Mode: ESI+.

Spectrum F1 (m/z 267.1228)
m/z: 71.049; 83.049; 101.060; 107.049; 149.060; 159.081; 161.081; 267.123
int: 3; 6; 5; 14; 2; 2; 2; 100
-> The ion is C14H19O5+. tR 2.0 min. Energy setting: 23.
Peak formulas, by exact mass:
- 71.049: C4H7O+
- 83.049: C5H7O+
- 101.060: C5H9O2+
- 107.049: C7H7O+
- 149.060: C9H9O2+
- 159.081: C11H11O+
- 161.081: C7H13O4+
- 267.123: C14H19O5+ precursor

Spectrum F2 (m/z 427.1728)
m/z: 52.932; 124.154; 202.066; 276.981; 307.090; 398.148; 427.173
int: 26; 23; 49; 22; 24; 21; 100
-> No annotation. tR 0.7 min. Energy setting: 23.

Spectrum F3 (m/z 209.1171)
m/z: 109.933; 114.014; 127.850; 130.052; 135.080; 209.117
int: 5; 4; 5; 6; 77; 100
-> The ion is C12H17O3+. tR 0.4 min. Energy setting: 23.
Peak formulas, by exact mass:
- 135.080: C9H11O+ loss of C3H6O2
- 209.117: C12H17O3+ precursor

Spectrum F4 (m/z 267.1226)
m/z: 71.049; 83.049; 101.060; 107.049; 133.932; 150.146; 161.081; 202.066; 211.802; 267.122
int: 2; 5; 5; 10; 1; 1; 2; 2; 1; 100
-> The ion is C14H19O5+. tR 1.7 min. Energy setting: 23.
Peak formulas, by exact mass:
- 71.049: C4H7O+
- 83.049: C5H7O+
- 101.060: C5H9O2+
- 107.049: C7H7O+
- 161.081: C7H13O4+
- 267.122: C14H19O5+ precursor

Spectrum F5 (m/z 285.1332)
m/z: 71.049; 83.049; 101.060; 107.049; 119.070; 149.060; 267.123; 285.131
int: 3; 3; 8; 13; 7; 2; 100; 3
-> Likely formula C14H20O6 ([M+H]+, ion C14H21O6+). Likely class: Fatty Acyls. tR 2.0 min. Energy setting: 23.
Chance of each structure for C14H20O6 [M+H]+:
- O=C(CCc1ccc(O)cc1)OCC(CO)(CO)CO (in silico) 21%
- other 79%
Peak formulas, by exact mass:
- 101.060: C5H9O2+
- 107.049: C7H7O+
- 119.070: C5H11O3+
- 267.123: C14H19O5+ loss of H2O
- 285.131: C14H21O6+ precursor

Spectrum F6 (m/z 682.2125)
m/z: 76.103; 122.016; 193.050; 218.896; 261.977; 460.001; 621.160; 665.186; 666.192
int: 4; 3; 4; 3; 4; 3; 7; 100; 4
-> Ion C30H37KN5O11+; neutral C30H37N5O11, RDBE 15; structure open. tR 2.1 min. Energy setting: 23.
Peak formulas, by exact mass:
- 665.186: C30H34KN4O11+ loss of NH3

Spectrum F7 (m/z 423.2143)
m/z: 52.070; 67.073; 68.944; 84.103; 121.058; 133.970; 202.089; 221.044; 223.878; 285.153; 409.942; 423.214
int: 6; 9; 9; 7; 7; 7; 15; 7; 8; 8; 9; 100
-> Unassigned. tR 0.9 min. Energy setting: 23.

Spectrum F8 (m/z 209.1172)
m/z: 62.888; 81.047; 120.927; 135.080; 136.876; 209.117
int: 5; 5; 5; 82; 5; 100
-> The ion is C12H17O3+. tR 0.8 min. Energy setting: 23.
Peak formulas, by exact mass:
- 135.080: C9H11O+ loss of C3H6O2
- 209.117: C12H17O3+ precursor

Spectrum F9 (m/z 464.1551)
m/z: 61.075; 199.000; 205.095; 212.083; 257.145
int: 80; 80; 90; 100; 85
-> Not annotated. tR 1.8 min. Energy setting: 23.

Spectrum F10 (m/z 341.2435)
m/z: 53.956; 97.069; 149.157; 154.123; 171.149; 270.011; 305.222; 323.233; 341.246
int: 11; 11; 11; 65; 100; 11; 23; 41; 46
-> Likely formula C18H32N2O4 ([M+H]+, ion C18H33N2O4+). tR 1.6 min. Energy setting: 23.
Peak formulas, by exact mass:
- 154.123: C9H16NO+
- 171.149: C9H19N2O+
- 305.222: C18H29N2O2+ loss of 2 H2O
- 323.233: C18H31N2O3+ loss of H2O
- 341.246: C18H33N2O4+ precursor

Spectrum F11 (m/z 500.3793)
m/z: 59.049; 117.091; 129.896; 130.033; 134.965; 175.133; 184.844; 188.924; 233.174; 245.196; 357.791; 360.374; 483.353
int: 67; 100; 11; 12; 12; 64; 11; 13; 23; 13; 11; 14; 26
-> [M+NH4]+ of C24H50O9: PPG (8), CC(O)COC(C)COC(C)COC(C)COC(C)COC(C)COC(C)COC(C)CO. Likely class: Organooxygen compounds. tR 1.8 min. Energy setting: 23.
Chance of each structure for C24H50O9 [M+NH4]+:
- PPG (8), CC(O)COC(C)COC(C)COC(C)COC(C)COC(C)COC(C)COC(C)CO 90%
- other 10%
Peak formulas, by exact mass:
- 59.049: C3H7O+
- 117.091: C6H13O2+
- 175.133: C9H19O3+
- 233.174: C12H25O4+
- 483.353: C24H51O9+ loss of NH3

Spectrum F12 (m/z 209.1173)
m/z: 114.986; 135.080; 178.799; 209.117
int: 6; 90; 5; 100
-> The ion is C12H17O3+. tR 1.1 min. Energy setting: 23.
Peak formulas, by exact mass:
- 135.080: C9H11O+ loss of C3H6O2
- 209.117: C12H17O3+ precursor

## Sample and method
Organism or sample type: Homo sapiens
Acquired on: Thermo Orbitrap Exploris 240
Sample metadata: treatment: mock infection; material: cultured fibroblast cells; strain: HFF-hTERT fibroblasts; time: 24 hours post infection; sample source: Primary human fibroblast cells (HFF); infection status: Uninfected
Project: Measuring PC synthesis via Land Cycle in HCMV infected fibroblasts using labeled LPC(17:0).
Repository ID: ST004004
